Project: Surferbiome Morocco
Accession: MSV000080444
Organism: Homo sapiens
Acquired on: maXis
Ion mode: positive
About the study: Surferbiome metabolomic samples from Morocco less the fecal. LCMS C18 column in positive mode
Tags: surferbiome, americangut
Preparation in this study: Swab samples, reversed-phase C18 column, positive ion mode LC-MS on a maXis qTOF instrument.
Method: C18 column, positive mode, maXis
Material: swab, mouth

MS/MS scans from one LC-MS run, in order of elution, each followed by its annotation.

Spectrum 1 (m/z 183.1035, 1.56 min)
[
mz:85.030 ab:41 assignment:C4H5O2+ (C6H10O lost),
mz:93.071 ab:55 assignment:C7H9+ (C3H6O3 lost),
mz:97.066 ab:63 assignment:C6H9O+ (C4H6O2 lost),
mz:99.046 ab:37 assignment:C5H7O2+ (C5H8O lost),
mz:107.088 ab:38 assignment:C8H11+ (C2H4O3 lost),
mz:108.058 ab:34,
mz:115.985 ab:37,
mz:119.038 ab:35,
mz:120.077 ab:36,
mz:123.082 ab:115 assignment:C8H11O+ (C2H4O2 lost),
mz:125.063 ab:158,
mz:127.069 ab:35,
mz:128.079 ab:34,
mz:135.040 ab:38,
mz:137.098 ab:45 assignment:C9H13O+ (CH2O2 lost),
mz:141.960 ab:51,
mz:153.031 ab:36,
mz:153.057 ab:49 assignment:C8H9O3+ (C2H6 lost),
mz:155.072 ab:35 assignment:C8H11O3+ (C2H4 lost),
mz:155.109 ab:115 assignment:C9H15O2+ (CO lost),
mz:156.110 ab:44,
mz:159.971 ab:42,
mz:163.059 ab:35,
mz:165.054 ab:46,
mz:165.092 ab:328 assignment:C10H13O2+ (H2O lost),
mz:166.095 ab:34,
mz:167.108 ab:107,
mz:183.104 ab:999 assignment:C10H15O3+ (precursor)
]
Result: Composition C10H15O3+; not identified further.

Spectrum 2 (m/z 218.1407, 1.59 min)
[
mz:95.088 ab:90,
mz:99.046 ab:124 assignment:C5H7O2+,
mz:105.033 ab:94 assignment:C7H5O+,
mz:107.048 ab:67,
mz:109.069 ab:75,
mz:123.085 ab:121,
mz:125.100 ab:69,
mz:132.103 ab:68,
mz:139.056 ab:60,
mz:153.098 ab:73,
mz:155.111 ab:118,
mz:155.134 ab:75,
mz:161.060 ab:61,
mz:165.094 ab:63 assignment:C10H13O2+ (2 H2O + NH3 lost),
mz:165.858 ab:64,
mz:167.112 ab:60,
mz:183.067 ab:73,
mz:183.104 ab:999 assignment:C10H15O3+ (H2O + NH3 lost),
mz:184.105 ab:169,
mz:184.136 ab:63,
mz:185.116 ab:157,
mz:195.052 ab:165,
mz:199.145 ab:63,
mz:200.131 ab:69 assignment:C10H18NO3+ (H2O lost),
mz:201.119 ab:142,
mz:201.142 ab:62,
mz:202.110 ab:68 assignment:C9H16NO4+ (CH4 lost),
mz:218.141 ab:116 assignment:C10H20NO4+ (precursor)
]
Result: Composition C10H20NO4+; not identified further.

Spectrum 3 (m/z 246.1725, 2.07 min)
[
mz:95.050 ab:201 assignment:C6H7O+,
mz:95.087 ab:73 assignment:C7H11+,
mz:99.044 ab:194 assignment:C5H7O2+,
mz:123.084 ab:111,
mz:133.106 ab:88,
mz:135.080 ab:131 assignment:C9H11O+,
mz:149.059 ab:77,
mz:151.115 ab:106,
mz:153.092 ab:734 assignment:C9H13O2+ (C3H11NO2 lost),
mz:154.098 ab:141,
mz:159.131 ab:74,
mz:163.113 ab:73 assignment:C11H15O+ (CH9NO3 lost),
mz:167.105 ab:70,
mz:169.124 ab:161 assignment:C10H17O2+ (C2H7NO2 lost),
mz:175.120 ab:105,
mz:183.107 ab:83,
mz:184.133 ab:70 assignment:C10H18NO2+ (C2H6O2 lost),
mz:187.151 ab:86,
mz:193.123 ab:208 assignment:C12H17O2+ (2 H2O + NH3 lost),
mz:195.101 ab:103,
mz:209.156 ab:113,
mz:211.097 ab:104,
mz:211.137 ab:999 assignment:C12H19O3+ (H2O + NH3 lost),
mz:212.137 ab:95,
mz:227.133 ab:90,
mz:229.146 ab:317 assignment:C12H21O4+ (NH3 lost),
mz:230.151 ab:107,
mz:241.092 ab:74
]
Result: Composition C12H24NO4+; not identified further.

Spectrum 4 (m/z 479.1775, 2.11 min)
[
mz:97.031 ab:241,
mz:115.039 ab:172 assignment:C5H7O3+,
mz:127.042 ab:151,
mz:133.052 ab:285,
mz:137.064 ab:128,
mz:153.057 ab:218 assignment:C8H9O3+,
mz:167.072 ab:280 assignment:C9H11O3+,
mz:178.065 ab:280,
mz:179.071 ab:205,
mz:181.087 ab:192 assignment:C10H13O3+,
mz:182.056 ab:156,
mz:184.079 ab:155,
mz:185.083 ab:999 assignment:C9H13O4+,
mz:186.088 ab:120,
mz:192.078 ab:135,
mz:194.061 ab:498,
mz:197.083 ab:318 assignment:C10H13O4+,
mz:209.083 ab:800 assignment:C11H13O4+,
mz:210.086 ab:173,
mz:227.094 ab:580 assignment:C11H15O5+,
mz:251.095 ab:121 assignment:C13H15O5+,
mz:251.127 ab:766,
mz:252.132 ab:161,
mz:263.092 ab:283 assignment:C14H15O5+,
mz:281.104 ab:778 assignment:C14H17O6+,
mz:299.116 ab:144 assignment:C14H19O7+,
mz:311.118 ab:482 assignment:C15H19O7+,
mz:317.126 ab:242
]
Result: Level 3: C20H30O13 | [M+H]+ | Kelampayoside A or isomer | C1(OCC2OC(Oc3cc(OC)c(OC)c(OC)c3)C(O)C(O)C2O)OCC(O)(CO)C1O The isomer 2-[(3,4,5-trihydroxyoxan-2-yl)oxymethyl]-6-(3,4,5-trimethoxyphenoxy)oxane-3,4,5-triol (COc1cc(OC2OC(COC3OCC(O)C(O)C3O)C(O)C(O)C2O)cc(OC)c1OC) fits about as well. Compound class: Organic oxygen compounds / Organooxygen compounds.

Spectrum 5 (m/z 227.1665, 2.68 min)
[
mz:95.092 ab:112,
mz:96.046 ab:71,
mz:99.046 ab:101 assignment:C5H7O2+,
mz:99.082 ab:101 assignment:C6H11O+,
mz:107.086 ab:87 assignment:C8H11+,
mz:108.913 ab:73,
mz:109.102 ab:94 assignment:C8H13+,
mz:123.083 ab:218 assignment:C8H11O+,
mz:123.102 ab:76,
mz:127.079 ab:121,
mz:127.114 ab:141 assignment:C8H15O+,
mz:137.099 ab:102 assignment:C9H13O+ (C4H10O2 lost),
mz:149.064 ab:87,
mz:151.114 ab:149 assignment:C10H15O+ (C3H8O2 lost),
mz:153.094 ab:83,
mz:165.130 ab:126 assignment:C11H17O+ (C2H6O2 lost),
mz:170.875 ab:89,
mz:173.134 ab:163 assignment:C13H17+ (3 H2O lost),
mz:181.125 ab:88 assignment:C11H17O2+ (C2H6O lost),
mz:183.099 ab:94,
mz:191.070 ab:71,
mz:191.105 ab:98,
mz:191.146 ab:69 assignment:C13H19O+ (2 H2O lost),
mz:208.140 ab:78,
mz:209.155 ab:999 assignment:C13H21O2+ (H2O lost),
mz:210.160 ab:199,
mz:211.133 ab:73 assignment:C12H19O3+ (CH4 lost),
mz:227.165 ab:133 assignment:C13H23O3+ (precursor)
]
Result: Best ion formula, uncertain: C13H23O3+.

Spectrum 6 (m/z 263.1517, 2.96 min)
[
mz:85.066 ab:56 assignment:C5H9O+,
mz:93.073 ab:36,
mz:97.104 ab:238,
mz:99.047 ab:44,
mz:107.086 ab:95 assignment:C8H11+,
mz:109.103 ab:44 assignment:C8H13+,
mz:111.083 ab:43 assignment:C7H11O+,
mz:123.081 ab:46 assignment:C8H11O+,
mz:125.098 ab:521 assignment:C8H13O+,
mz:137.096 ab:34,
mz:143.109 ab:35,
mz:151.115 ab:51,
mz:153.092 ab:81 assignment:C9H13O2+,
mz:169.123 ab:37,
mz:171.103 ab:436 assignment:C9H15O3+ (C3H8O3 lost),
mz:172.107 ab:42,
mz:189.115 ab:471 assignment:C9H17O4+ (C3H6O2 lost),
mz:190.116 ab:48,
mz:191.143 ab:61,
mz:209.155 ab:200,
mz:210.159 ab:42,
mz:227.130 ab:801 assignment:C12H19O4+ (2 H2O lost),
mz:227.166 ab:330,
mz:228.132 ab:141,
mz:228.170 ab:113,
mz:245.141 ab:999 assignment:C12H21O5+ (H2O lost),
mz:246.144 ab:260,
mz:247.133 ab:49
]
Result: C12H23O6+; most likely C12H22O6 as [M+H]+. No structure assigned. Class: Hydroxy acids and derivatives.

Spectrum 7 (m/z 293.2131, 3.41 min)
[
mz:95.050 ab:415 assignment:C6H7O+,
mz:95.088 ab:405,
mz:99.045 ab:347 assignment:C5H7O2+,
mz:109.102 ab:448 assignment:C8H13+,
mz:119.089 ab:419,
mz:123.082 ab:680 assignment:C8H11O+,
mz:133.103 ab:408 assignment:C10H13+,
mz:137.099 ab:483,
mz:147.118 ab:616 assignment:C11H15+,
mz:149.098 ab:580 assignment:C10H13O+,
mz:159.121 ab:322,
mz:167.104 ab:315,
mz:167.145 ab:713 assignment:C11H19O+,
mz:175.154 ab:519,
mz:176.152 ab:394,
mz:181.090 ab:333,
mz:183.105 ab:548 assignment:C10H15O3+,
mz:189.132 ab:322,
mz:197.021 ab:290,
mz:199.151 ab:387 assignment:C15H19+ (C3H10O3 lost),
mz:211.135 ab:595 assignment:C12H19O3+ (C6H10 lost),
mz:219.140 ab:483 assignment:C14H19O2+ (C4H10O lost),
mz:245.965 ab:294,
mz:273.192 ab:344,
mz:275.167 ab:387,
mz:275.202 ab:999 assignment:C18H27O2+ (H2O lost),
mz:276.202 ab:548,
mz:277.182 ab:448 assignment:C17H25O3+ (CH4 lost)
]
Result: Composition C18H29O3+; not identified further.

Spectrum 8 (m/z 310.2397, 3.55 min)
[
mz:93.074 ab:72,
mz:99.045 ab:139 assignment:C5H7O2+,
mz:105.034 ab:76 assignment:C7H5O+,
mz:107.090 ab:108,
mz:109.102 ab:63 assignment:C8H13+,
mz:123.082 ab:89 assignment:C8H11O+,
mz:137.098 ab:78 assignment:C9H13O+,
mz:139.078 ab:62 assignment:C8H11O2+,
mz:139.112 ab:82 assignment:C9H15O+,
mz:147.118 ab:93 assignment:C11H15+,
mz:153.092 ab:63 assignment:C9H13O2+,
mz:165.130 ab:86 assignment:C11H17O+,
mz:167.071 ab:89 assignment:C9H11O3+,
mz:181.089 ab:91 assignment:C10H13O3+,
mz:187.115 ab:61,
mz:189.129 ab:97,
mz:215.141 ab:75,
mz:247.208 ab:65 assignment:C17H27O+ (CH5NO2 lost),
mz:257.190 ab:63 assignment:C18H25O+ (2 H2O + NH3 lost),
mz:273.188 ab:79,
mz:275.204 ab:125 assignment:C18H27O2+ (H2O + NH3 lost),
mz:291.200 ab:177,
mz:292.228 ab:343 assignment:C18H30NO2+ (H2O lost),
mz:293.169 ab:63,
mz:293.220 ab:101,
mz:308.186 ab:69,
mz:308.214 ab:64,
mz:310.241 ab:999 assignment:C18H32NO3+ (precursor)
]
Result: Composition C18H32NO3+; not identified further.
